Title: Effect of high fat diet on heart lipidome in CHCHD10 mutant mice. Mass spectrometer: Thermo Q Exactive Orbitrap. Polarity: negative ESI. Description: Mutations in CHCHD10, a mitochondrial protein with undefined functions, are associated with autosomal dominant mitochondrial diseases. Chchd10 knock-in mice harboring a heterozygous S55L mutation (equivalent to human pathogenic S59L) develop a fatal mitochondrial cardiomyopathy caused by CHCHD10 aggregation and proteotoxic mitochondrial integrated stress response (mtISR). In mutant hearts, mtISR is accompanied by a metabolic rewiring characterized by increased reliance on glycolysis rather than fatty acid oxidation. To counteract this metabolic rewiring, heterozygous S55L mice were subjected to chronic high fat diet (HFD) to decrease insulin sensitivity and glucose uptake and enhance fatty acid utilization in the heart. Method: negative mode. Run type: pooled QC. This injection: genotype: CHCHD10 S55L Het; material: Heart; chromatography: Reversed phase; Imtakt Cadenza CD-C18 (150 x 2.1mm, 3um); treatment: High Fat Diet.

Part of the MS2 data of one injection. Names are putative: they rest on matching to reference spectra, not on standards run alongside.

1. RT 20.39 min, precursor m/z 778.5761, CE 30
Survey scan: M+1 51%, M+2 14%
78.959|7 O3P-
140.012|4 C2H7NO4P-
196.038|3
267.269|3
287.275|3
331.264|100 C22H35O2-
332.267|3
446.306|5
464.315|10 C23H47NO6P-
778.576|15 C45H81NO7P- (precursor)
Interpretation: Ion formula C45H81NO7P-; adduct and structure open. Class: Glycerophospholipids.

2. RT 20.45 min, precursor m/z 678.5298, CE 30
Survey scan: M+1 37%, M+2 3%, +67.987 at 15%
68.996|42 CH2NaO2-
112.986|100 C2H2NaO4-
Interpretation: Ion formula C38H73NNaO7-; adduct and structure open. This ion alone may not settle the call.

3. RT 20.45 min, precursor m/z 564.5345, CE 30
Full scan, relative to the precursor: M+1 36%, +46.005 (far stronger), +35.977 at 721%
237.223|30 C16H29O-
263.237|8 C18H31O-
265.254|28 C18H33O-
282.279|11 C18H36NO-
283.264|7 C18H35O2-
308.295|100 C20H38NO-
324.291|9 C20H38NO2-
516.514|10 C35H66NO- (loss of CH4O2)
534.526|11
564.535|82 C36H70NO3- (precursor)
Interpretation: [M-H]- of Cer 36:1;O2, C36H71NO3; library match, given at the level the spectrum supports. (ceramide)

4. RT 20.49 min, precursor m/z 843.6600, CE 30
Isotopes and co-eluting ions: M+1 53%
61.988|4
78.959|76 O3P-
87.070|2
87.076|4
168.043|94 C4H11NO4P-
783.639|100 C45H88N2O6P- (loss of C2H4O2)
784.645|7
Interpretation: Level 3: SM 41:2;O2 | C46H91N2O6P | [M+HCOO]-.

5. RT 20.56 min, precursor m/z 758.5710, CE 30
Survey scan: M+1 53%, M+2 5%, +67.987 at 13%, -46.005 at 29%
83.089|3
83.995|3
140.012|3
281.248|35 C18H33O2-
283.264|39 C18H35O2-
295.264|100 C19H35O2-
297.280|7 C19H37O2-
309.281|13 C20H37O2-
446.775|4
758.571|7 C42H81NO8P- (precursor)
Interpretation: [M-H]- of PE 18:0_19:1, C42H82NO8P (rule-based lipid annotation).

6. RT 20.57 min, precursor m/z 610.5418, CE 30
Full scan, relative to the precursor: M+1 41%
237.222|14 C16H29O-
263.238|10 C18H31O-
265.253|15 C18H33O-
266.248|3
282.280|11 C18H36NO-
283.266|6
308.296|63 C20H38NO-
532.506|5
564.447|4
564.536|100 C36H70NO3- (loss of CH2O2)
Interpretation: Ion formula C37H72NO5-; adduct and structure open. Class: Sphingolipids.

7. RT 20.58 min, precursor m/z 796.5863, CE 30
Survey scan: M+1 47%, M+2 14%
140.012|10 C2H7NO4P-
196.038|4
283.264|42 C18H35O2-
305.248|30 C20H33O2-
309.280|12 C20H37O2-
311.295|7 C20H39O2-
332.269|3
333.280|100 C22H37O2-
480.308|3
796.583|17 C45H83NO8P- (precursor)
Interpretation: Fragments are those of a phosphatidylethanolamine. Mass fits PE 18:0_22:3, C45H84NO8P, as [M-H]-.

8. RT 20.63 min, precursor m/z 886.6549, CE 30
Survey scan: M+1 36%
185.211|7
185.794|8
281.248|100 C18H33O2-
284.139|8
286.208|8
309.280|36 C20H37O2-
337.312|33 C22H41O2-
480.270|7
826.633|11 C47H89NO8P- (loss of C2H4O2)
Interpretation: Fragments are those of a phosphatidylcholine. Mass fits PC 40:2, C48H92NO8P, as [M+HCOO]-.

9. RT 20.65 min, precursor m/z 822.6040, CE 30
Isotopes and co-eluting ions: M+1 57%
76.953|3
140.011|4
196.039|5 C5H11NO5P-
274.021|3
281.248|19 C18H33O2-
283.264|55 C18H35O2-
359.296|100 C24H39O2-
431.055|3
652.323|4
822.592|16
Interpretation: Lipid: PE 18:0_24:4 (C47H86NO8P, [M-H]-).

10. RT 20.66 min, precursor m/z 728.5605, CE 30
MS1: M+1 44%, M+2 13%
78.959|4
140.012|3
196.038|3
281.249|100 C18H33O2-
282.253|3
283.264|8
309.280|36 C20H37O2-
446.304|3
464.315|6 C23H47NO6P-
728.560|16 C41H79NO7P- (precursor)
Interpretation: [M-H]- of PE O-36:2, C41H80NO7P; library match, given at the level the spectrum supports.

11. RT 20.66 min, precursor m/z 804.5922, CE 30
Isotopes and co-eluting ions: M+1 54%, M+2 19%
78.959|41 O3P-
140.012|28 C2H7NO4P-
196.038|17 C5H11NO5P-
303.233|100 C20H31O2-
327.233|26 C22H31O2-
329.249|83 C22H33O2-
357.280|45 C24H37O2-
518.363|20 C27H53NO6P-
744.614|18
804.591|66 C47H83NO7P- (precursor)
Interpretation: C47H83NO7P-; most likely C47H84NO7P as [M-H]-. No structure assigned. Class: Glycerophospholipids.

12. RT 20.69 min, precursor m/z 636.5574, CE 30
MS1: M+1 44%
230.072|3
235.207|17 C16H27O-
261.222|14 C18H29O-
293.285|14 C20H37O-
310.311|10 C20H40NO-
311.297|3
336.327|64 C22H42NO-
352.324|4
560.543|12
590.553|100 C38H72NO3- (loss of CH2O2)
Interpretation: Ion formula C39H74NO5-; adduct and structure open.

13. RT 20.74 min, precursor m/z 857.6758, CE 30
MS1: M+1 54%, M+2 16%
78.959|93 O3P-
96.970|3
168.043|100 C4H11NO4P-
797.654|94 C46H90N2O6P- (loss of C2H4O2)
798.648|6
Interpretation: Level 3: SM 42:2;O2 | C47H93N2O6P | [M+HCOO]-.

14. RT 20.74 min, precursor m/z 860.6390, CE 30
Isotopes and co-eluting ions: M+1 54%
78.959|31 O3P-
168.043|32 C4H11NO4P-
169.047|5
170.047|4
281.249|49 C18H33O2-
283.264|35 C18H35O2-
309.280|100 C20H37O2-
311.296|18 C20H39O2-
799.662|13
800.635|37
Interpretation: Ion formula C47H91NO10P-; adduct and structure open. Class: Glycerophospholipids.

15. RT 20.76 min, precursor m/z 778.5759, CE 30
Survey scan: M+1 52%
78.959|7 O3P-
140.012|6 C2H7NO4P-
196.038|7 C5H11NO5P-
259.243|9 C19H31-
295.300|5
303.233|100 C20H31O2-
331.265|8 C22H35O2-
474.334|5 C25H49NO5P-
492.346|15 C25H51NO6P-
778.575|16 C45H81NO7P- (precursor)
Interpretation: Ion formula C45H81NO7P-; adduct and structure open. Class: Glycerophospholipids.

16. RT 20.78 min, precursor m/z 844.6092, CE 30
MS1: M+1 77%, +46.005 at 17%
78.959|48 O3P-
152.995|47 C3H6O5P-
168.043|8 C4H11NO4P-
279.234|8
281.249|41 C18H33O2-
339.327|100 C22H43O2-
475.318|22
493.332|7 C25H50O7P-
757.574|30 C43H82O8P- (loss of C3H5NO2)
784.641|7
Interpretation: PS 18:1_22:0, C46H88NO10P, [M-H]-; phosphatidylserine by its class-specific fragments.

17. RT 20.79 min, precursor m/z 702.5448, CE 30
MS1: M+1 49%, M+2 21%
78.959|5 O3P-
140.012|3
196.038|3
255.233|100 C16H31O2-
283.264|42 C18H35O2-
464.313|5
702.545|18 C39H77NO7P- (precursor)
Interpretation: C39H77NO7P-; most likely C39H78NO7P as [M-H]-. No structure assigned.

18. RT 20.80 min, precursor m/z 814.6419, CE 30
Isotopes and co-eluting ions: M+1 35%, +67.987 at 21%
59.013|30 C2H3O2-
71.014|32 C3H3O2-
89.024|63 C3H5O3-
101.024|58 C4H5O3-
119.035|27 C4H7O4-
292.813|16
350.344|25 C23H44NO-
606.576|23 C43H74O-•
623.209|17
768.635|100 C45H86NO8- (loss of CH2O2)
Interpretation: Ion formula C46H88NO10-; adduct and structure open.

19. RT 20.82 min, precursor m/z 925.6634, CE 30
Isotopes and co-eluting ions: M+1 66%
78.959|5 O3P-
112.986|100 C2H2NaO4-
168.042|4
204.231|3
253.069|3
309.215|3
395.368|4
673.990|3
780.109|3
797.647|10
Interpretation: Ion formula C49H95N2NaO10P-; adduct and structure open. This ion alone may not settle the call.

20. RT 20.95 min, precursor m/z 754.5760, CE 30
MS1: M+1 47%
78.959|4
140.012|3
196.038|2
279.233|100 C18H31O2-
295.300|2
307.264|5 C20H35O2-
474.335|3
492.346|6 C25H51NO6P-
754.576|11 C43H81NO7P- (precursor)
Interpretation: [M-H]- of PE O-38:3, C43H82NO7P.

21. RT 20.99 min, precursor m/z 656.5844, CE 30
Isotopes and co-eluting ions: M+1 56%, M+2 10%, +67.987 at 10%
61.988|11
267.232|32 C17H31O2-
311.296|28 C20H39O2-
320.834|7
336.329|12
352.323|11 C22H42NO2-
354.337|58 C22H44NO2-
366.337|47 C23H44NO2-
446.537|8
610.579|100 C38H76NO4- (loss of CH2O2)
Interpretation: Ion formula C39H78NO6-; adduct and structure open. Class: Sphingolipids.

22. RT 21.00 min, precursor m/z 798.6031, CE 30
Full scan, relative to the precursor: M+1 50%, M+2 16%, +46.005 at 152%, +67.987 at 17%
78.959|12 O3P-
118.957|3
196.038|4
227.803|3
253.104|4
281.249|100 C18H33O2-
309.281|29 C20H37O2-
337.312|30 C22H41O2-
468.359|3
798.609|8 C45H85NO8P- (precursor)
Interpretation: phosphatidylethanolamine; PE 40:2; C45H86NO8P; [M-H]-. Only the total of carbons and double bonds is known.

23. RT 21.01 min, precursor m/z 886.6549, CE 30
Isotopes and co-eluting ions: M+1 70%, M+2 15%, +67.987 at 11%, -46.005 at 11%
58.012|3
78.959|5 O3P-
279.233|100 C18H31O2-
283.265|5 C18H35O2-
291.948|5
307.266|5
311.297|4
335.294|5
339.327|42 C22H43O2-
826.629|24
Interpretation: phosphatidylcholine; PC 18:2_22:0; C48H92NO8P; [M+HCOO]-.

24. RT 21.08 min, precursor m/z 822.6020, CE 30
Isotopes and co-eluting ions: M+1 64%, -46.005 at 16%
78.959|16 O3P-
135.175|6
137.133|6 C10H17-
168.042|23 C4H11NO4P-
177.202|8
279.233|39 C18H31O2-
281.248|12 C18H33O2-
283.263|9 C18H35O2-
303.233|100 C20H31O2-
339.326|66 C22H43O2-
Interpretation: Ion formula C47H85NO8P-; adduct and structure open. Class: Glycerophospholipids.

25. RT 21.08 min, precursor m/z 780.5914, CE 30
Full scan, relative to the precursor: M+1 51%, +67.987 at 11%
78.959|7 O3P-
140.012|8 C2H7NO4P-
196.038|7 C5H11NO5P-
279.233|6 C18H31O2-
303.233|38 C20H31O2-
305.248|80 C20H33O2-
331.265|29 C22H35O2-
333.280|100 C22H37O2-
464.312|7
780.589|44 C45H83NO7P- (precursor)
Interpretation: C45H83NO7P-; most likely C45H84NO7P as [M-H]-. No structure assigned. Class: Glycerophospholipids.

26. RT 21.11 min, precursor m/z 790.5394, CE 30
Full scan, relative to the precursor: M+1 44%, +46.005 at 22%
125.097|75 C8H13O-
171.984|17
193.072|17
281.248|34 C18H33O2-
283.265|100 C18H35O2-
327.234|76
439.819|18
714.696|17
Interpretation: C45H77NO8P-; most likely C45H78NO8P as [M-H]-. No structure assigned. Class: Glycerophospholipids.

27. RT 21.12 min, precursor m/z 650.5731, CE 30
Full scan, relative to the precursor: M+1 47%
235.206|15 C16H27O-
261.222|5 C18H29O-
307.302|12 C21H39O-
324.328|12 C21H42NO-
325.309|5
350.343|61 C23H44NO-
366.337|4
556.536|4
574.557|4 C38H72NO2- (loss of C2H4O3)
604.569|100 C39H74NO3- (loss of CH2O2)
Interpretation: Ion formula C40H76NO5-; adduct and structure open.

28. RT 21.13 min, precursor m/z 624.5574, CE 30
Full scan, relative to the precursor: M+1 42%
237.222|6 C16H29O-
279.268|7
284.343|4
305.963|4
322.312|29 C21H40NO-
336.327|37 C22H42NO-
352.320|5
416.403|5
548.542|5 C36H70NO2- (loss of C2H4O3)
578.552|100 C37H72NO3- (loss of CH2O2)
Interpretation: Ion formula C38H74NO5-; adduct and structure open.

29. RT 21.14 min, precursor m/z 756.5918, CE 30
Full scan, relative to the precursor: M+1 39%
78.959|2
279.209|2
279.233|100 C18H31O2-
280.238|2
307.264|8 C20H35O2-
476.348|2
494.359|6
756.589|16 C43H83NO7P- (precursor)
Interpretation: C43H83NO7P-; most likely C43H84NO7P as [M-H]-. No structure assigned.

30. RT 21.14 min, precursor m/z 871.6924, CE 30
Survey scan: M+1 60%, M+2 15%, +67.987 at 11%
61.052|2
61.988|100
78.959|52 O3P-
153.916|3
168.043|57 C4H11NO4P-
331.876|3
358.260|3
761.799|3
811.670|58 C47H92N2O6P- (loss of C2H4O2)
Interpretation: Level 3: SM 43:2;O2 | C48H95N2O6P | [M+HCOO]-. Sum composition; the individual chains are not resolved.

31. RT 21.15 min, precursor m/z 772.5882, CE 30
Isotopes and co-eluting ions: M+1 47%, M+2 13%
78.959|5 O3P-
140.012|7 C2H7NO4P-
196.038|4
281.249|45 C18H33O2-
283.264|38 C18H35O2-
309.280|100 C20H37O2-
311.295|19 C20H39O2-
480.311|4
772.587|17 C43H83NO8P- (precursor)
Interpretation: phosphatidylethanolamine; PE 38:1; C43H84NO8P; [M-H]-.

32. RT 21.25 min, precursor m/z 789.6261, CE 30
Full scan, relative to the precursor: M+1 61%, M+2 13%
61.965|9
125.097|80 C8H13O-
145.859|13
187.097|22 C9H15O4-
242.204|10 C18H26-•
243.125|11
261.135|17 C12H21O6-
281.249|100 C18H33O2-
354.897|12
525.379|38 C30H53O7-
Interpretation: Best ion formula, uncertain: C48H85O8-.

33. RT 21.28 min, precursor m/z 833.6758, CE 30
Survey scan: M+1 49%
78.959|73 O3P-
85.961|2
85.966|3
168.043|80 C4H11NO4P-
281.249|12 C18H33O2-
282.252|8
283.264|8 C18H35O2-
773.654|100 C44H90N2O6P- (loss of C2H4O2)
774.644|6
Interpretation: Level 3: SM 40:0;O2 | C45H93N2O6P | [M+HCOO]-. Sum composition; the individual chains are not resolved.

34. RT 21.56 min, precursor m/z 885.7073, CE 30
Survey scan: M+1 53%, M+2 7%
78.959|100 O3P-
148.977|8 C2H2N2O4P-
155.974|9
168.043|99 C4H11NO4P-
457.099|10
555.270|10
596.676|8
825.689|84
Interpretation: sphingomyelin; SM 44:2;O2; C49H97N2O6P; [M+HCOO]-.

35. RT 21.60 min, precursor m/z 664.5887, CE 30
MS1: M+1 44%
235.206|18 C16H27O-
261.222|12 C18H29O-
321.315|21 C22H41O-
338.343|13 C22H44NO-
339.327|7 C22H43O2-
364.359|68 C24H46NO-
380.353|10 C24H46NO2-
586.554|7
588.572|12 C39H74NO2- (loss of C2H4O3)
618.583|100 C40H76NO3- (loss of CH2O2)
Interpretation: Ion formula C41H78NO5-; adduct and structure open. Class: Fatty Acyls.

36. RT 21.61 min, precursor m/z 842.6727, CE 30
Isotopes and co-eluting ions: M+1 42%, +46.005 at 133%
59.013|69 C2H3O2-
71.014|46 C3H3O2-
89.024|100 C3H5O3-
101.025|46 C4H5O3-
119.035|23 C4H7O4-
228.785|12
378.376|19
634.615|94 C41H80NO3-
734.941|14
796.665|61 C47H90NO8- (loss of CH2O2)
Interpretation: Ion formula C48H92NO10-; adduct and structure open.

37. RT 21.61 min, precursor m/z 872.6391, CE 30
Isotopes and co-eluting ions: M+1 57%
61.988|6
78.959|12 O3P-
152.996|30 C3H6O5P-
279.233|12 C18H31O2-
281.249|29 C18H33O2-
367.359|100 C24H47O2-
380.058|7
503.349|10 C27H52O6P-
757.825|6
785.602|8
Interpretation: PS 18:1_24:0, C48H92NO10P, [M-H]-; phosphatidylserine by its class-specific fragments.

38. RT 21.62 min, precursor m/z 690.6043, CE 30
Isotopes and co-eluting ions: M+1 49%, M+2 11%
235.206|16 C16H27O-
261.222|12 C18H29O-
347.331|11 C24H43O-
364.359|4 C24H46NO-
365.344|8
388.358|19 C26H46NO-
390.374|48 C26H48NO-
406.369|4 C26H48NO2-
614.588|8 C41H76NO2- (loss of C2H4O3)
644.599|100 C42H78NO3- (loss of CH2O2)
Interpretation: Ion formula C43H80NO5-; adduct and structure open.
